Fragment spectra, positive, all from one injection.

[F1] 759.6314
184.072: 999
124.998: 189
Fragments are those of a sphingomyelin. Mass fits SM 38:1;O2, C43H87N2O6P, as [M+H]+. Sum composition; the individual chains are not resolved. Retention time: 241 s. Energy setting: 58.
Annotated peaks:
124.998 = C2H6O4P+
184.072 = C5H15NO4P+

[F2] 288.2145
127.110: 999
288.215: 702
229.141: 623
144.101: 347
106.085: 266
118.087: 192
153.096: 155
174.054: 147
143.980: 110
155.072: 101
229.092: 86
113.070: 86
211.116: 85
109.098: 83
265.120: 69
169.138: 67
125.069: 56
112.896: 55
Ion formula C15H30NO4+; adduct and structure open. Estimated probability 0.92. Retention time: 250 s. Energy setting: 21.
Annotated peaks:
106.085 = C4H12NO2+
127.110 = C8H15O+
144.101 = C7H14NO2+
229.141 = C12H21O4+ (loss of C3H9N)
288.215 = C15H30NO4+ precursor

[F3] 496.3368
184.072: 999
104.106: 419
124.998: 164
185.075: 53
Lipid: LPC 16:0 (C24H50NO7P, [M+H]+). Branching and the place of the chain on the backbone are not determined. Retention time: 256 s. Energy setting: 37.
Annotated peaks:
104.106 = C5H14NO+
124.998 = C2H6O4P+
184.072 = C5H15NO4P+

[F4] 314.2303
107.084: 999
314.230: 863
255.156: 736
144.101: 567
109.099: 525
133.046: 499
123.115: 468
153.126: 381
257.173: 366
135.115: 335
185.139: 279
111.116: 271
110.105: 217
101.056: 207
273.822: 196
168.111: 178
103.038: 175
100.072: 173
Ion formula C17H32NO4+; adduct and structure open. Estimated probability 0.92. Retention time: 247 s. Energy setting: 23.
Annotated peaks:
103.038 = C4H7O3+
107.084 = C8H11+
109.099 = C8H13+
111.116 = C8H15+
123.115 = C9H15+
135.115 = C10H15+
144.101 = C7H14NO2+
153.126 = C10H17O+
255.156 = C14H23O4+ (loss of C3H9N)
257.173 = C14H25O4+ (loss of C3H7N)
314.230 = C17H32NO4+ precursor

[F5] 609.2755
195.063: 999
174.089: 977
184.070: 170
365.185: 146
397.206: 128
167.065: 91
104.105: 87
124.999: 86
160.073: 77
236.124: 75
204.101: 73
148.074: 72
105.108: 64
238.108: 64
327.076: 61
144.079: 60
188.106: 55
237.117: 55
[M+H]+ of C33H40N2O9: Reserpine, COC(=O)C1C2CC3c4[nH]c5cc(OC)ccc5c4CCN3CC2CC(OC(=O)c2cc(OC)c(OC)c(OC)c2)C1OC, or an isomer much like it. Likely class: Corynanthean-type alkaloids. Estimated probability 0.94. Retention time: 259 s. Energy setting: 46.
Annotated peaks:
104.105 = C5H14NO+
144.079 = C10H10N+
148.074 = C9H10NO+
160.073 = C10H10NO+
167.065 = C4H11N2O5+
174.089 = C11H12NO+
184.070 = C9H12O4+•
195.063 = C10H11O4+
365.185 = C27H25O+
397.206 = C20H31NO7+•
Chance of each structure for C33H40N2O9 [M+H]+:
Reserpine, COC(=O)C1C2CC3c4[nH]c5cc(OC)ccc5c4CCN3CC2CC(OC(=O)c2cc(OC)c(OC)c(OC)c2)C1OC, p=0.44
Methoserpidine, COC(=O)C1C2CC3c4[nH]c5ccc(OC)cc5c4CCN3CC2CC(OC(=O)c2cc(OC)c(OC)c(OC)c2)C1OC, p=0.09
other, p=0.47

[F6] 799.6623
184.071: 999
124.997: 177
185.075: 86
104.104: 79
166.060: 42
Fragments are those of a sphingomyelin. Mass fits SM 41:2;O2, C46H91N2O6P, as [M+H]+. Sum composition; the individual chains are not resolved. Retention time: 241 s. Energy setting: 62.
Annotated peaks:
124.997 = C4HN2O3+
184.071 = C5H15NO4P+

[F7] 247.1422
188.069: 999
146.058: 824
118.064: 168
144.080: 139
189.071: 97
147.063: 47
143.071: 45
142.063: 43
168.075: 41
Ion formula C14H19N2O2+; adduct and structure open. Likely class: Carboxylic acids and derivatives. Estimated probability 1.00. Retention time: 253 s. Energy setting: 17.
Annotated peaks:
118.064 = C8H8N+
142.063 = C10H8N+
144.080 = C10H10N+
146.058 = C9H8NO+
188.069 = C11H10NO2+ (loss of C3H9N)

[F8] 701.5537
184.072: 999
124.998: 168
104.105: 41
Lipid: SM 34:2;O2 (C39H77N2O6P, [M+H]+). Sum composition; the individual chains are not resolved. Retention time: 250 s. Energy setting: 54.
Annotated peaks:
104.105 = C5H14NO+
124.998 = C2H6O4P+
184.072 = C5H15NO4P+

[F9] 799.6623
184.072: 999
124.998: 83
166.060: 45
Level 3: SM 41:2;O2 | C46H91N2O6P | [M+H]+. Sum composition; the individual chains are not resolved. Retention time: 250 s. Energy setting: 62.
Annotated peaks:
124.998 = C2H6O4P+
184.072 = C5H15NO4P+

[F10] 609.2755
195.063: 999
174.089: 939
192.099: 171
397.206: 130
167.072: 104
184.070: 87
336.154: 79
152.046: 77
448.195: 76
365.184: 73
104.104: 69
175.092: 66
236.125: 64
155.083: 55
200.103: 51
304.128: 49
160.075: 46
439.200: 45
[M+H]+ of C33H40N2O9. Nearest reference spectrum Reserpine, COC(=O)C1C2CC3c4[nH]c5cc(OC)ccc5c4CCN3CC2CC(OC(=O)c2cc(OC)c(OC)c(OC)c2)C1OC; the fit is partial, so an isomer is as likely. Belongs to Alkaloids and derivatives / Yohimbine alkaloids. Retention time: 244 s. Energy setting: 46.
Annotated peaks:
160.075 = C10H10NO+
167.072 = C12H9N+•
174.089 = C11H12NO+
195.063 = C10H11O4+
236.125 = C13H18NO3+

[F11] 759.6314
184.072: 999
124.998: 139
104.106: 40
Lipid: SM 38:1;O2 (C43H87N2O6P, [M+H]+). Only the total of carbons and double bonds is known. Retention time: 250 s. Energy setting: 58.
Annotated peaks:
104.106 = C5H14NO+
124.998 = C2H6O4P+
184.072 = C5H15NO4P+

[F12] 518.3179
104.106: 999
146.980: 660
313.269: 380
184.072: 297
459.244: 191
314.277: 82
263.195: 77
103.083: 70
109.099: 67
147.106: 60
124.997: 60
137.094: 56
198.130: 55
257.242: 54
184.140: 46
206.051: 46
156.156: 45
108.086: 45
[M+Na]+ of LPC 16:0, C24H50NO7P. Estimated probability 0.90. Retention time: 247 s. Energy setting: 39.
Annotated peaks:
104.106 = C5H14NO+
146.980 = C2H5NaO4P+
263.195 = C15H28NaO2+
459.244 = C21H41NaO7P+ (loss of C3H9N)

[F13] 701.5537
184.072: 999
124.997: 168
Fragments are those of a sphingomyelin. Mass fits SM 34:2;O2, C39H77N2O6P, as [M+H]+. Sum composition; the individual chains are not resolved. Retention time: 241 s. Energy setting: 54.
Annotated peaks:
124.997 = C4HN2O3+
184.072 = C5H15NO4P+

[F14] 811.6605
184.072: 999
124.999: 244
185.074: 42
Level 3: SM 42:3;O2 | C47H91N2O6P | [M+H]+. Retention time: 249 s. Energy setting: 62.
Annotated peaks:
124.999 = C2H6O4P+
184.072 = C5H15NO4P+

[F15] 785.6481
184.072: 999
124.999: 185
[M+H]+ of SM 40:2;O2, C45H89N2O6P (rule-based lipid annotation). Sum composition; the individual chains are not resolved. Retention time: 249 s. Energy setting: 60.
Annotated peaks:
124.999 = C2H6O4P+
184.072 = C5H15NO4P+

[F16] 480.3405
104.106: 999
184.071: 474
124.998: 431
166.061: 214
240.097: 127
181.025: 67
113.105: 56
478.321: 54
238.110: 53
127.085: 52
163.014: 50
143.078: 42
Level 3: C24H50NO6P | [M+H]+ | LPC O-16:1 or isomer. Double-bond position and branching are not determined. Belongs to ether lysophosphatidylcholine. Retention time: 250 s. Energy setting: 36.
Annotated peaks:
104.106 = C5H14NO+
124.998 = C2H6O4P+
166.061 = C5H13NO3P+
184.071 = C5H15NO4P+
240.097 = C8H19NO5P+

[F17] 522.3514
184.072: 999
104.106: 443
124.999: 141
Lipid: LPC 18:1 (C26H52NO7P, [M+H]+). Retention time: 250 s. Energy setting: 39.
Annotated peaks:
104.106 = C5H14NO+
124.999 = C2H6O4P+
184.072 = C5H15NO4P+

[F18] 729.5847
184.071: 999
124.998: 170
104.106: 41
[M+H]+ of SM 36:2;O2, C41H81N2O6P (rule-based lipid annotation). Retention time: 243 s. Energy setting: 55.9.
Annotated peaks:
104.106 = C5H14NO+
124.998 = C2H6O4P+
184.071 = C5H15NO4P+

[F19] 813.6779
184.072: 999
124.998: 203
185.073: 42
Fragments are those of a sphingomyelin. Mass fits SM 42:2;O2, C47H93N2O6P, as [M+H]+. Only the total of carbons and double bonds is known. Retention time: 258 s. Energy setting: 63.
Annotated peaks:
124.998 = C2H6O4P+
184.072 = C5H15NO4P+

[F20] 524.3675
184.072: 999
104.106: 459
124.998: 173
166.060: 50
lysophosphatidylcholine; LPC 18:0; C26H54NO7P; [M+H]+. Retention time: 249 s. Energy setting: 39.
Annotated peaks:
104.106 = C5H14NO+
124.998 = C2H6O4P+
184.072 = C5H15NO4P+

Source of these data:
Organism or sample type: Homo sapiens
Acquired on: Agilent 6550 QTOF
Method: HILIC positive mode
Material: follicular fluid
This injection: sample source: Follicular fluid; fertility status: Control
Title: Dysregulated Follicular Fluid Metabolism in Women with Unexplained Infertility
